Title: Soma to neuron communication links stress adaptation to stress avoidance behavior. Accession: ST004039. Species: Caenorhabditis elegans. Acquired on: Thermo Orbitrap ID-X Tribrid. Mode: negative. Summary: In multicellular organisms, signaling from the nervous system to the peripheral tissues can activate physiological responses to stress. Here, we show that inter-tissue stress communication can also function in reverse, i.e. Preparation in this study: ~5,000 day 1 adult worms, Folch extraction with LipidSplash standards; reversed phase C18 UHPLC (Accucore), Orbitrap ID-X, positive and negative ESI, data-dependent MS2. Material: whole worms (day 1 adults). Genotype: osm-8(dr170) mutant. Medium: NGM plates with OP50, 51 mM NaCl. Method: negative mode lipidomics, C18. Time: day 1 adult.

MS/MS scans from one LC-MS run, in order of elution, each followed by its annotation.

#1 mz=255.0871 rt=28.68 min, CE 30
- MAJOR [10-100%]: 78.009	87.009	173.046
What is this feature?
The ion is C12H15O6-.
Assigned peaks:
  87.009 = C3H3O3- (C9H12O3 lost)
  173.046 = C7H9O5- (C5H6O lost)

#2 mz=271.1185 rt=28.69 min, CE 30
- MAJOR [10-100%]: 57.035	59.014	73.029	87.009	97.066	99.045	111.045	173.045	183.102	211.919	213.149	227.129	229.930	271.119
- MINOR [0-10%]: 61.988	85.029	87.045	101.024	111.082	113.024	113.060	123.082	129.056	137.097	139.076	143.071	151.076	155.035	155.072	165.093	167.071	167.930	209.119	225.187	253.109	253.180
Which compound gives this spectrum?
The ion is C13H19O6-.
Assigned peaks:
  57.035 = C3H5O-
  59.014 = C2H3O2-
  73.029 = C3H5O2- (C10H14O4 lost)
  85.029 = C4H5O2- (C9H14O4 lost)
  87.009 = C3H3O3- (C10H16O3 lost)
  87.045 = C4H7O2- (C9H12O4 lost)
  97.066 = C6H9O- (C7H10O5 lost)
  99.045 = C5H7O2- (C8H12O4 lost)
  101.024 = C4H5O3- (C9H14O3 lost)
  111.045 = C6H7O2- (C7H12O4 lost)
  111.082 = C7H11O- (C6H8O5 lost)
  113.024 = C5H5O3- (C8H14O3 lost)
  113.060 = C6H9O2- (C7H10O4 lost)
  123.082 = C8H11O- (C5H8O5 lost)
  129.056 = C6H9O3- (C7H10O3 lost)
  137.097 = C9H13O- (C4H6O5 lost)
  139.076 = C8H11O2- (C5H8O4 lost)
  143.071 = C7H11O3- (C6H8O3 lost)
  151.076 = C9H11O2- (C4H8O4 lost)
  155.035 = C7H7O4- (C6H12O2 lost)
  155.072 = C8H11O3- (C5H8O3 lost)
  165.093 = C10H13O2- (C3H6O4 lost)
  167.071 = C9H11O3- (C4H8O3 lost)
  173.045 = C7H9O5- (C6H10O lost)
  183.102 = C10H15O3- (C3H4O3 lost)
  227.129 = C12H19O4- (CO2 lost)
  253.109 = C13H17O5- (H2O lost)
  271.119 = C13H19O6- precursor

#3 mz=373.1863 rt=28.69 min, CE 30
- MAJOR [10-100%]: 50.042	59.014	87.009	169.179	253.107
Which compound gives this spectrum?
The ion is C18H29O8-.
Assigned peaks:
  59.014 = C2H3O2-
  87.009 = C3H3O3-
  253.107 = C13H17O5- (C5H12O3 lost)

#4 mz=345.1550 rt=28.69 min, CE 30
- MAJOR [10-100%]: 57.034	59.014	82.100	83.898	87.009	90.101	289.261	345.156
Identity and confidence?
The ion is C16H25O8-.
Assigned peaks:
  57.034 = C3H5O-
  59.014 = C2H3O2-
  87.009 = C3H3O3-
  345.156 = C16H25O8- precursor

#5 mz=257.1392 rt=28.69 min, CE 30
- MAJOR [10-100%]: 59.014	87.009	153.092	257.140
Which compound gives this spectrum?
The ion is C13H21O5-.
Assigned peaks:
  59.014 = C2H3O2- (C11H18O3 lost)
  87.009 = C3H3O3- (C10H18O2 lost)
  153.092 = C9H13O2- (C4H8O3 lost)
  257.140 = C13H21O5- precursor

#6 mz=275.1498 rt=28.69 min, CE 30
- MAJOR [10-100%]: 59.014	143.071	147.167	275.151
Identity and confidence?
The ion is C13H23O6-.
Assigned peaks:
  59.014 = C2H3O2-
  143.071 = C7H11O3- (C6H12O3 lost)
  275.151 = C13H23O6- precursor

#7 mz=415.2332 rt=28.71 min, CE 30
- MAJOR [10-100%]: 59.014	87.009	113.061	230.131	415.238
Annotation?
The ion is C21H35O8-.
Assigned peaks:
  59.014 = C2H3O2-
  87.009 = C3H3O3-
  113.061 = C6H9O2-
  415.238 = C21H35O8- precursor

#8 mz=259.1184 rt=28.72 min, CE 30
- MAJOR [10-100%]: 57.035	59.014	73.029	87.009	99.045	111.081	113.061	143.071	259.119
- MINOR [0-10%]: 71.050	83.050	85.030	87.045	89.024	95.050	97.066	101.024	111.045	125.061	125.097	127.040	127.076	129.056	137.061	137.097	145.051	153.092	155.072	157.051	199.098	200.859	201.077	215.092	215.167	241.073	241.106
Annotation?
The ion is C12H19O6-.
Assigned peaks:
  57.035 = C3H5O-
  59.014 = C2H3O2-
  73.029 = C3H5O2- (C9H14O4 lost)
  85.030 = C4H5O2- (C8H14O4 lost)
  87.009 = C3H3O3- (C9H16O3 lost)
  87.045 = C4H7O2- (C8H12O4 lost)
  95.050 = C6H7O- (C6H12O5 lost)
  97.066 = C6H9O- (C6H10O5 lost)
  99.045 = C5H7O2- (C7H12O4 lost)
  101.024 = C4H5O3- (C8H14O3 lost)
  111.081 = C7H11O- (C5H8O5 lost)
  113.061 = C6H9O2- (C6H10O4 lost)
  125.061 = C7H9O2- (C5H10O4 lost)
  127.040 = C6H7O3- (C6H12O3 lost)
  127.076 = C7H11O2- (C5H8O4 lost)
  129.056 = C6H9O3- (C6H10O3 lost)
  137.061 = C8H9O2- (C4H10O4 lost)
  137.097 = C9H13O- (C3H6O5 lost)
  143.071 = C7H11O3- (C5H8O3 lost)
  145.051 = C6H9O4- (C6H10O2 lost)
  153.092 = C9H13O2- (C3H6O4 lost)
  155.072 = C8H11O3- (C4H8O3 lost)
  199.098 = C10H15O4- (C2H4O2 lost)
  215.092 = C10H15O5- (C2H4O lost)
  259.119 = C12H19O6- precursor

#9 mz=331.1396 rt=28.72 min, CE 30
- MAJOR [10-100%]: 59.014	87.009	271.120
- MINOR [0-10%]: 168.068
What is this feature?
The ion is C15H23O8-.
Assigned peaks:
  59.014 = C2H3O2-
  87.009 = C3H3O3-

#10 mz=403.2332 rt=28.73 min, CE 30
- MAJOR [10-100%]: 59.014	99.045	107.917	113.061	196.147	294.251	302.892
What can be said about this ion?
The ion is C20H35O8-.
Assigned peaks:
  59.014 = C2H3O2-
  99.045 = C5H7O2-
  113.061 = C6H9O2-

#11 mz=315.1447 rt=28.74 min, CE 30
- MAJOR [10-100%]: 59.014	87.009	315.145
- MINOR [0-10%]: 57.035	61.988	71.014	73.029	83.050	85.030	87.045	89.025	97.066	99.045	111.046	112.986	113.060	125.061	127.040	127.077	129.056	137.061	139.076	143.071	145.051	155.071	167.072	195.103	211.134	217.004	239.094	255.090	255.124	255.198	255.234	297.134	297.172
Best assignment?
Tentative composition C15H23O7-.
Assigned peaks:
  57.035 = C3H5O-
  59.014 = C2H3O2-
  73.029 = C3H5O2-
  87.009 = C3H3O3-
  87.045 = C4H7O2-
  89.025 = C3H5O3-
  97.066 = C6H9O-
  99.045 = C5H7O2-
  113.060 = C6H9O2-
  127.040 = C6H7O3- (C9H16O4 lost)
  143.071 = C7H11O3- (C8H12O4 lost)
  255.124 = C13H19O5- (C2H4O2 lost)
  315.145 = C15H23O7- precursor

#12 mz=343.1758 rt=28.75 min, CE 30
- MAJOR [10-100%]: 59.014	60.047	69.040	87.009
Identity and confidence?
The ion is C17H27O7-.
Assigned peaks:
  59.014 = C2H3O2-
  87.009 = C3H3O3-
